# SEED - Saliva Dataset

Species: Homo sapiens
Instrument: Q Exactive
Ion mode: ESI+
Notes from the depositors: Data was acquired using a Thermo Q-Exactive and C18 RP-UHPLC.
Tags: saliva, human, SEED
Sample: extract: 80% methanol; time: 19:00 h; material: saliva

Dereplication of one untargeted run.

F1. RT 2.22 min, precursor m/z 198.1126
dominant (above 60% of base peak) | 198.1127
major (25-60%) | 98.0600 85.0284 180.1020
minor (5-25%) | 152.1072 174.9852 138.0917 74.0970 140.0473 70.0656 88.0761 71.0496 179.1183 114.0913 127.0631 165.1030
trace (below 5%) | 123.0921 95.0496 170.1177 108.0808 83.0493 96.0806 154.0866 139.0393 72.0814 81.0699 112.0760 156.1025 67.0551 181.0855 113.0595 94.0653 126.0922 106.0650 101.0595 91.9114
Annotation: The ion is C10H16NO3+.
Fragment ions: 67.0551 C5H7+ | 70.0656 C4H8N+ | 71.0496 C4H7O+ | 72.0814 C4H10N+ | 74.0970 C4H12N+ | 81.0699 C6H9+ | 83.0493 C5H7O+ | 85.0284 C4H5O2+ | 88.0761 C4H10NO+ | 94.0653 C6H8N+ | 95.0496 C6H7O+ | 96.0806 C6H10N+ | 98.0600 C5H8NO+ | 101.0595 C5H9O2+ (C5H7NO lost) | 106.0650 C7H8N+ (C3H8O3 lost) | 108.0808 C7H10N+ (C3H6O3 lost) | 112.0760 C6H10NO+ (C4H6O2 lost) | 113.0595 C6H9O2+ (C4H7NO lost) | 114.0913 C6H12NO+ (C4H4O2 lost) | 126.0922 C7H12NO+ (C3H4O2 lost) | 138.0917 C8H12NO+ (C2H4O2 lost) | 139.0393 C7H7O3+ (C3H9N lost) | 140.0473 C7H8O3+• | 152.1072 C9H14NO+ (CH2O2 lost) | 154.0866 C8H12NO2+ (C2H4O lost) | 156.1025 C8H14NO2+ (C2H2O lost) | 170.1177 C9H16NO2+ (CO lost) | 180.1020 C10H14NO2+ (H2O lost) | 181.0855 C10H13O3+ (NH3 lost) | 198.1127 precursor

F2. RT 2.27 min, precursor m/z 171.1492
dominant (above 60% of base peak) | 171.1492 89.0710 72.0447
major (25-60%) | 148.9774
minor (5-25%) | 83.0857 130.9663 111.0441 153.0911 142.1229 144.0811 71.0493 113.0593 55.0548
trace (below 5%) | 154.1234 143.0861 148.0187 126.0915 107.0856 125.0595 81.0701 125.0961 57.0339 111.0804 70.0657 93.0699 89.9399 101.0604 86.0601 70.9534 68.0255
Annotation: C9H19N2O+; most likely C9H18N2O as [M+H]+. No structure assigned.
Candidates for C9H18N2O [M+H]+, with the chance of each: 3-Cyclohexyl-1,1-dimethylurea, CN(C)C(=O)NC1CCCCC1 0.26 | not listed 0.74
Fragment ions: 55.0548 C4H7+ | 57.0339 C3H5O+ | 71.0493 C4H7O+ | 72.0447 C3H6NO+ (C6H13N lost) | 81.0701 C6H9+ (C3H10N2O lost) | 83.0857 C6H11+ (C3H8N2O lost) | 89.0710 C3H9N2O+ (C6H10 lost) | 107.0856 C8H11+ (CH8N2O lost) | 125.0961 C8H13O+ (CH6N2 lost) | 126.0915 C7H12NO+ (C2H7N lost) | 142.1229 C8H16NO+ (CH3N lost) | 154.1234 C9H16NO+ (NH3 lost) | 171.1492 precursor

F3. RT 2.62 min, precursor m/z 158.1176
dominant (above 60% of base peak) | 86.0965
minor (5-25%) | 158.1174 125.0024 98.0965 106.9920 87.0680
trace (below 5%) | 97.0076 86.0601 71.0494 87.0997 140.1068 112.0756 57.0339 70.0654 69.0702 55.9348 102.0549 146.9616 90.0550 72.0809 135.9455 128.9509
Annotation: The ion is C8H16NO2+. May be an in-source fragment.
Fragment ions: 71.0494 C4H7O+ (C4H9NO lost) | 86.0601 C4H8NO+ (C4H8O lost) | 86.0965 C5H12N+ (C3H4O2 lost) | 98.0965 C6H12N+ (C2H4O2 lost) | 158.1174 precursor

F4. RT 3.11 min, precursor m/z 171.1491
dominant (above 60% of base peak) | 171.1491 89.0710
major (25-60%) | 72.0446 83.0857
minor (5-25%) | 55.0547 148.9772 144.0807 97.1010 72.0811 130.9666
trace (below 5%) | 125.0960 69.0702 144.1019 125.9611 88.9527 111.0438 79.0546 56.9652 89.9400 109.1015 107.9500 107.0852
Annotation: C9H19N2O+; most likely C9H18N2O as [M+H]+. No structure assigned.
Candidates for C9H18N2O [M+H]+, with the chance of each: 3-Cyclohexyl-1,1-dimethylurea, CN(C)C(=O)NC1CCCCC1 0.26 | not listed 0.74
Fragment ions: 55.0547 C4H7+ | 69.0702 C5H9+ | 72.0446 C3H6NO+ (C6H13N lost) | 72.0811 C4H10N+ (C5H9NO lost) | 79.0546 C6H7+ (C3H12N2O lost) | 83.0857 C6H11+ (C3H8N2O lost) | 89.0710 C3H9N2O+ (C6H10 lost) | 97.1010 C7H13+ (C2H6N2O lost) | 125.0960 C8H13O+ (CH6N2 lost) | 171.1491 precursor

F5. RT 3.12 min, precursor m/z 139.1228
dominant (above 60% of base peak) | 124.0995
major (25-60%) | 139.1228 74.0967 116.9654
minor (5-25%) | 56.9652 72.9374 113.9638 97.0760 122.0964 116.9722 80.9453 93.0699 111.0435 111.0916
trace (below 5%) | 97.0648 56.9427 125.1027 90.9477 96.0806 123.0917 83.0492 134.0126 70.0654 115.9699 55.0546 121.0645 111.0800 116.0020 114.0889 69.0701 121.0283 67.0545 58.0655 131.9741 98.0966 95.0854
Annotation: The ion is C8H15N2+. May be an in-source fragment.
Fragment ions: 74.0967 C4H12N+ (C4H3N lost) | 93.0699 C7H9+ (CH6N2 lost) | 97.0760 C5H9N2+ (C3H6 lost) | 111.0916 C6H11N2+ (C2H4 lost) | 122.0964 C8H12N+ (NH3 lost) | 139.1228 precursor

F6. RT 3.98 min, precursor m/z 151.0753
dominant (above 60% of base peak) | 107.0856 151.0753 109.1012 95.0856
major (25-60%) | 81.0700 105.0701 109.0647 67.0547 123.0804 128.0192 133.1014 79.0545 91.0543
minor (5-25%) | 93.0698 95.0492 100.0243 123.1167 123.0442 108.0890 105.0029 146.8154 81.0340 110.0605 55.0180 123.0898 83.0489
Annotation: The ion is C9H11O2+.
Fragment ions: 55.0180 C3H3O+ (C6H8O lost) | 67.0547 C5H7+ (C4H4O2 lost) | 79.0545 C6H7+ (C3H4O2 lost) | 81.0340 C5H5O+ (C4H6O lost) | 81.0700 C6H9+ (C3H2O2 lost) | 83.0489 C5H7O+ (C4H4O lost) | 91.0543 C7H7+ (C2H4O2 lost) | 93.0698 C7H9+ (C2H2O2 lost) | 95.0492 C6H7O+ (C3H4O lost) | 95.0856 C7H11+ (C2O2 lost) | 105.0701 C8H9+ (CH2O2 lost) | 107.0856 C8H11+ (CO2 lost) | 109.0647 C7H9O+ (C2H2O lost) | 123.0442 C7H7O2+ (C2H4 lost) | 123.0804 C8H11O+ (CO lost) | 151.0753 precursor

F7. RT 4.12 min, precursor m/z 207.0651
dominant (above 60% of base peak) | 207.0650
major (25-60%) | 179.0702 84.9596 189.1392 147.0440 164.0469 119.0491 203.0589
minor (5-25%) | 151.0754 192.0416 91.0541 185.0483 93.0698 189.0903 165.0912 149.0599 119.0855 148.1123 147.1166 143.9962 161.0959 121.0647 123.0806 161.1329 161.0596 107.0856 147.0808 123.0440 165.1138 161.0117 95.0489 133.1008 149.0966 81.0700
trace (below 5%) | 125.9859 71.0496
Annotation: The ion is C11H11O4+.
Fragment ions: 71.0496 C4H7O+ | 91.0541 C7H7+ | 93.0698 C7H9+ | 95.0489 C6H7O+ | 107.0856 C8H11+ (C3O4 lost) | 119.0491 C8H7O+ (C3H4O3 lost) | 119.0855 C9H11+ (C2O4 lost) | 121.0647 C8H9O+ (C3H2O3 lost) | 123.0440 C7H7O2+ (C4H4O2 lost) | 123.0806 C8H11O+ (C3O3 lost) | 147.0440 C9H7O2+ (C2H4O2 lost) | 149.0599 C9H9O2+ (C2H2O2 lost) | 151.0754 C9H11O2+ (C2O2 lost) | 161.0596 C10H9O2+ (CH2O2 lost) | 164.0469 C9H8O3+• | 179.0702 C10H11O3+ (CO lost) | 192.0416 C10H8O4+• | 207.0650 precursor

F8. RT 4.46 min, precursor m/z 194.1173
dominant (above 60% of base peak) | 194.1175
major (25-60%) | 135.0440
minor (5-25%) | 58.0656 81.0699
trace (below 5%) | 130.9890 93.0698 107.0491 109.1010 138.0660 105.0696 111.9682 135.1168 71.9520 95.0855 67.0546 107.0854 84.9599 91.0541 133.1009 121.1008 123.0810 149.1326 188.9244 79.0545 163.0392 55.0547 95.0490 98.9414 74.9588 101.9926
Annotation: The ion is C11H16NO2+.
Candidates for C11H16NO2 [M]+, with the chance of each: (4-carboxyphenyl)methyl-trimethylazanium, C[N+](C)(C)Cc1ccc(C(=O)O)cc1 0.30 | not listed 0.70
Fragment ions: 58.0656 C3H8N+ | 81.0699 C6H9+ | 93.0698 C7H9+ | 107.0491 C7H7O+ (C4H9NO lost) | 109.1010 C8H13+ (C3H3NO2 lost) | 135.0440 C8H7O2+ (C3H9N lost) | 194.1175 precursor

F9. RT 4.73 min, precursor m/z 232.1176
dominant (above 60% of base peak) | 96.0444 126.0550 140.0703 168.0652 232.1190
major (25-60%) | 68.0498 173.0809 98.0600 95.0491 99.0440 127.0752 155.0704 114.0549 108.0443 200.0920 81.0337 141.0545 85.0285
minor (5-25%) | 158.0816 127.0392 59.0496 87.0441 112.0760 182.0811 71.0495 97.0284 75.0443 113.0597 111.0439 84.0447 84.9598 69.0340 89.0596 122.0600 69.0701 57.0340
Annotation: Ion formula probably C10H18NO5+.
Fragment ions: 57.0340 C3H5O+ | 59.0496 C3H7O+ | 68.0498 C4H6N+ | 69.0340 C4H5O+ | 69.0701 C5H9+ | 71.0495 C4H7O+ | 75.0443 C3H7O2+ | 81.0337 C5H5O+ | 84.0447 C4H6NO+ | 85.0285 C4H5O2+ | 87.0441 C4H7O2+ | 89.0596 C4H9O2+ | 95.0491 C6H7O+ | 96.0444 C5H6NO+ | 97.0284 C5H5O2+ | 98.0600 C5H8NO+ | 99.0440 C5H7O2+ | 108.0443 C6H6NO+ | 111.0439 C6H7O2+ | 112.0760 C6H10NO+ | 113.0597 C6H9O2+ | 114.0549 C5H8NO2+ | 122.0600 C7H8NO+ | 126.0550 C6H8NO2+ | 127.0392 C6H7O3+ | 127.0752 C7H11O2+ | 140.0703 C7H10NO2+ (C3H8O3 lost) | 141.0545 C7H9O3+ (C3H9NO2 lost) | 155.0704 C8H11O3+ (C2H7NO2 lost) | 158.0816 C7H12NO3+ (C3H6O2 lost) | 168.0652 C8H10NO3+ (C2H8O2 lost) | 173.0809 C8H13O4+ (C2H5NO lost) | 182.0811 C9H12NO3+ (CH6O2 lost) | 200.0920 C9H14NO4+ (CH4O lost) | 232.1190 precursor

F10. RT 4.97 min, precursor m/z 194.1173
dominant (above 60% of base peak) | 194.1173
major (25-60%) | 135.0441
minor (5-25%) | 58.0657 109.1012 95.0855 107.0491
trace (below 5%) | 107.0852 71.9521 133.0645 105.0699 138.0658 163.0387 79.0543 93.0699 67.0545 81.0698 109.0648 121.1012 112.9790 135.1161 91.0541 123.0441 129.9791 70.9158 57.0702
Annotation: The ion is C11H16NO2+.
Candidates for C11H16NO2 [M]+, with the chance of each: (4-carboxyphenyl)methyl-trimethylazanium, C[N+](C)(C)Cc1ccc(C(=O)O)cc1 0.30 | not listed 0.70
Fragment ions: 58.0657 C3H8N+ | 67.0545 C5H7+ | 79.0543 C6H7+ | 81.0698 C6H9+ | 93.0699 C7H9+ | 95.0855 C7H11+ (C4H5NO2 lost) | 105.0699 C8H9+ (C3H7NO2 lost) | 107.0491 C7H7O+ (C4H9NO lost) | 107.0852 C8H11+ (C3H5NO2 lost) | 109.0648 C7H9O+ (C4H7NO lost) | 109.1012 C8H13+ (C3H3NO2 lost) | 133.0645 C9H9O+ (C2H7NO lost) | 135.0441 C8H7O2+ (C3H9N lost) | 194.1173 precursor

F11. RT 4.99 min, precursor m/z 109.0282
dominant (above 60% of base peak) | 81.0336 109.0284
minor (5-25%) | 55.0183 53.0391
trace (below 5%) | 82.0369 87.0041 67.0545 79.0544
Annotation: The ion is C6H5O2+.
Fragment ions: 53.0391 C4H5+ (C2O2 lost) | 55.0183 C3H3O+ (C3H2O lost) | 81.0336 C5H5O+ (CO lost) | 109.0284 precursor

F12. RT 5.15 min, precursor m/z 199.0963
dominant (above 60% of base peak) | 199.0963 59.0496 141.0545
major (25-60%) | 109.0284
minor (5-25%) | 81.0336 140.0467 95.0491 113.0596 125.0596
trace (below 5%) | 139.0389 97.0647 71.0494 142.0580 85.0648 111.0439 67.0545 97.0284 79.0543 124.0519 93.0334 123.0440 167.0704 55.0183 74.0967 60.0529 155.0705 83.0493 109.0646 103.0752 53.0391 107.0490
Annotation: The ion is C10H15O4+.
Fragment ions: 59.0496 C3H7O+ | 81.0336 C5H5O+ | 95.0491 C6H7O+ | 97.0647 C6H9O+ | 109.0284 C6H5O2+ (C4H10O2 lost) | 113.0596 C6H9O2+ (C4H6O2 lost) | 125.0596 C7H9O2+ (C3H6O2 lost) | 139.0389 C7H7O3+ (C3H8O lost) | 140.0467 C7H8O3+• | 141.0545 C7H9O3+ (C3H6O lost) | 199.0963 precursor

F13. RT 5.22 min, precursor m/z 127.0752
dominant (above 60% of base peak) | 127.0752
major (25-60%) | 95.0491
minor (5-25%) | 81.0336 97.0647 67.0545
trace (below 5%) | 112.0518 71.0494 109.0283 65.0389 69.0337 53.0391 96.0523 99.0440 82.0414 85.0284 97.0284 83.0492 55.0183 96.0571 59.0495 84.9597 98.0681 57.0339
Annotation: The ion is C7H11O2+. May be an in-source fragment.
Fragment ions: 65.0389 C5H5+ (C2H6O2 lost) | 67.0545 C5H7+ (C2H4O2 lost) | 71.0494 C4H7O+ (C3H4O lost) | 81.0336 C5H5O+ (C2H6O lost) | 95.0491 C6H7O+ (CH4O lost) | 97.0647 C6H9O+ (CH2O lost) | 127.0752 precursor

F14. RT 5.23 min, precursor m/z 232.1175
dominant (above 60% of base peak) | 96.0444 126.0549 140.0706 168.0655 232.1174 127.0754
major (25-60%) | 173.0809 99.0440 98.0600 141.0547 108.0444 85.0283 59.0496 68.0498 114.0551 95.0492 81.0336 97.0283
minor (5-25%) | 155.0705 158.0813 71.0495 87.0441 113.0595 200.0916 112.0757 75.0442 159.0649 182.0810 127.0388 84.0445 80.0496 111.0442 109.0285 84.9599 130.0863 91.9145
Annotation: Ion formula probably C10H18NO5+.
Fragment ions: 59.0496 C3H7O+ | 68.0498 C4H6N+ | 71.0495 C4H7O+ | 75.0442 C3H7O2+ | 80.0496 C5H6N+ | 81.0336 C5H5O+ | 84.0445 C4H6NO+ | 85.0283 C4H5O2+ | 87.0441 C4H7O2+ | 95.0492 C6H7O+ | 96.0444 C5H6NO+ | 97.0283 C5H5O2+ | 98.0600 C5H8NO+ | 99.0440 C5H7O2+ | 108.0444 C6H6NO+ | 109.0285 C6H5O2+ | 111.0442 C6H7O2+ | 112.0757 C6H10NO+ | 113.0595 C6H9O2+ | 114.0551 C5H8NO2+ | 126.0549 C6H8NO2+ | 127.0388 C6H7O3+ | 127.0754 C7H11O2+ | 130.0863 C6H12NO2+ | 140.0706 C7H10NO2+ (C3H8O3 lost) | 141.0547 C7H9O3+ (C3H9NO2 lost) | 155.0705 C8H11O3+ (C2H7NO2 lost) | 158.0813 C7H12NO3+ (C3H6O2 lost) | 159.0649 C7H11O4+ (C3H7NO lost) | 168.0655 C8H10NO3+ (C2H8O2 lost) | 173.0809 C8H13O4+ (C2H5NO lost) | 182.0810 C9H12NO3+ (CH6O2 lost) | 200.0916 C9H14NO4+ (CH4O lost) | 232.1174 precursor

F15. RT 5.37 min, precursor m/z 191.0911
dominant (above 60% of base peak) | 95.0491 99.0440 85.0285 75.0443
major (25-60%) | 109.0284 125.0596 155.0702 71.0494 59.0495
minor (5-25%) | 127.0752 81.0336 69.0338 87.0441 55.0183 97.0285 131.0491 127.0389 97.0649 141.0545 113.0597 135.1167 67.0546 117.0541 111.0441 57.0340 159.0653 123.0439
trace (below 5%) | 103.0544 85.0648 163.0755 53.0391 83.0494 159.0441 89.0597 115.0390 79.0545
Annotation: The ion is C8H15O5+.
Candidates, with the chance of each: 2,3-dimethoxy-6,8-dioxabicyclo[3.2.1]octan-4-ol, COC1C2COC(O2)C(O)C1OC as [M+H]+ 0.10 | COCC1OC(O)C(OC)C(O)C1O as [M+H-H2O]+ 0.09 | not listed 0.81
Fragment ions: 53.0391 C4H5+ | 55.0183 C3H3O+ | 57.0340 C3H5O+ | 59.0495 C3H7O+ | 67.0546 C5H7+ | 69.0338 C4H5O+ | 71.0494 C4H7O+ | 75.0443 C3H7O2+ | 81.0336 C5H5O+ | 83.0494 C5H7O+ | 85.0285 C4H5O2+ | 85.0648 C5H9O+ | 87.0441 C4H7O2+ | 95.0491 C6H7O+ (C2H8O4 lost) | 97.0285 C5H5O2+ (C3H10O3 lost) | 97.0649 C6H9O+ (C2H6O4 lost) | 99.0440 C5H7O2+ (C3H8O3 lost) | 109.0284 C6H5O2+ (C2H10O3 lost) | 111.0441 C6H7O2+ (C2H8O3 lost) | 113.0597 C6H9O2+ (C2H6O3 lost) | 117.0541 C5H9O3+ (C3H6O2 lost) | 123.0439 C7H7O2+ (CH8O3 lost) | 125.0596 C7H9O2+ (CH6O3 lost) | 127.0389 C6H7O3+ (C2H8O2 lost) | 127.0752 C7H11O2+ (CH2O2 + H2O lost) | 141.0545 C7H9O3+ (CH6O2 lost) | 155.0702 C8H11O3+ (2 H2O lost) | 159.0653 C7H11O4+ (CH4O lost)

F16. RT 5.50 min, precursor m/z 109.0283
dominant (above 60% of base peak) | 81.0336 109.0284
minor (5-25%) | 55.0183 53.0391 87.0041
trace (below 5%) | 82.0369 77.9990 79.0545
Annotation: The ion is C6H5O2+.
Fragment ions: 53.0391 C4H5+ (C2O2 lost) | 55.0183 C3H3O+ (C3H2O lost) | 81.0336 C5H5O+ (CO lost) | 109.0284 precursor

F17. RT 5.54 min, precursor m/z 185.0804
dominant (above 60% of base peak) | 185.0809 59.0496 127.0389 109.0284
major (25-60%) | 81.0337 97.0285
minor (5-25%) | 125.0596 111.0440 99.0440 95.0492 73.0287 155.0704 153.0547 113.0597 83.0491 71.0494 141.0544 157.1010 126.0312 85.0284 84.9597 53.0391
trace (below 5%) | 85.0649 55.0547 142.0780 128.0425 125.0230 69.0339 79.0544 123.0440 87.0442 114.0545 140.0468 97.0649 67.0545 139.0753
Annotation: The ion is C9H13O4+.
Fragment ions: 53.0391 C4H5+ | 55.0547 C4H7+ | 59.0496 C3H7O+ | 71.0494 C4H7O+ | 73.0287 C3H5O2+ | 81.0337 C5H5O+ | 83.0491 C5H7O+ | 85.0284 C4H5O2+ | 85.0649 C5H9O+ | 95.0492 C6H7O+ (C3H6O3 lost) | 97.0285 C5H5O2+ (C4H8O2 lost) | 99.0440 C5H7O2+ (C4H6O2 lost) | 109.0284 C6H5O2+ (C3H8O2 lost) | 111.0440 C6H7O2+ (C3H6O2 lost) | 113.0597 C6H9O2+ (C3H4O2 lost) | 125.0596 C7H9O2+ (C2H4O2 lost) | 127.0389 C6H7O3+ (C3H6O lost) | 141.0544 C7H9O3+ (C2H4O lost) | 153.0547 C8H9O3+ (CH4O lost) | 155.0704 C8H11O3+ (CH2O lost) | 185.0809 precursor

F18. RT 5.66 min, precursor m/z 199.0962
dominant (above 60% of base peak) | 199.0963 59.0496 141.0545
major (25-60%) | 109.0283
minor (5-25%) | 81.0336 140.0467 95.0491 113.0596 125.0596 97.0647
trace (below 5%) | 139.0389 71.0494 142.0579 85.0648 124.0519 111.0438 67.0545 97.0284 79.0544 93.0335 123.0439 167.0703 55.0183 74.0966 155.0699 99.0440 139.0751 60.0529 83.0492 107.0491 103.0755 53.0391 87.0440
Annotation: The ion is C10H15O4+.
Fragment ions: 59.0496 C3H7O+ | 81.0336 C5H5O+ | 95.0491 C6H7O+ | 97.0647 C6H9O+ | 109.0283 C6H5O2+ (C4H10O2 lost) | 113.0596 C6H9O2+ (C4H6O2 lost) | 125.0596 C7H9O2+ (C3H6O2 lost) | 139.0389 C7H7O3+ (C3H8O lost) | 140.0467 C7H8O3+• | 141.0545 C7H9O3+ (C3H6O lost) | 199.0963 precursor
